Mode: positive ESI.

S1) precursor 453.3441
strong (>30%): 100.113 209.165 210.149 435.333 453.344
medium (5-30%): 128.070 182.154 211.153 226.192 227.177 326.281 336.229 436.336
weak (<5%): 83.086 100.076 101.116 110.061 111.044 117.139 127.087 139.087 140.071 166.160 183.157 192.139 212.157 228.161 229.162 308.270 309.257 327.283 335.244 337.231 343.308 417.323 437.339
The ion is C24H45N4O4+. Class: Lactams. Retention time: 215 s.

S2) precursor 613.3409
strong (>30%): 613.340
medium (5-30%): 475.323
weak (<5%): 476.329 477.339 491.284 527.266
[M+Na]+ of C26H54O14: HO-PEG13-OH, OCCOCCOCCOCCOCCOCCOCCOCCOCCOCCOCCOCCOCCO. Class: Organooxygen compounds. Another ion of the same compound would help confirm this. Retention time: 215 s.

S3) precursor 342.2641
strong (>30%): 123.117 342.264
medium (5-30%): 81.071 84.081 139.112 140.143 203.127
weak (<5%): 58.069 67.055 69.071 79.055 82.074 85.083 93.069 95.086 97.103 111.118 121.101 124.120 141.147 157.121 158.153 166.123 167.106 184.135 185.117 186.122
The ion is C19H36NO4+. Retention time: 253 s.

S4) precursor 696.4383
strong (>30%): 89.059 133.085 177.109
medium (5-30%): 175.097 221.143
[M+NH4]+ of C30H62O16: HO-PEG15-OH, OCCOCCOCCOCCOCCOCCOCCOCCOCCOCCOCCOCCOCCOCCOCCO. Class: Organooxygen compounds. Retention time: 223 s.
Structure candidates for C30H62O16 [M+NH4]+, most likely first: HO-PEG15-OH, OCCOCCOCCOCCOCCOCCOCCOCCOCCOCCOCCOCCOCCOCCOCCO 0.90; not listed 0.10

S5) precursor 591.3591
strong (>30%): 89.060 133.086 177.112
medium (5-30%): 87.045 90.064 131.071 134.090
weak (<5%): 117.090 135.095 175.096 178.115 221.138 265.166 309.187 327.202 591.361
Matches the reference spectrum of HO-PEG13-OH. Formula C26H54O14, ion [M+H]+, structure OCCOCCOCCOCCOCCOCCOCCOCCOCCOCCOCCOCCOCCO. Retention time: 213 s.

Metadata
Source given for the study: Marine Sediment
MS platform: impact
This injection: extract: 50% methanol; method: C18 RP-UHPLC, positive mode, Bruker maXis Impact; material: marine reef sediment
Study: SEED Sediment Samples Dec 2018
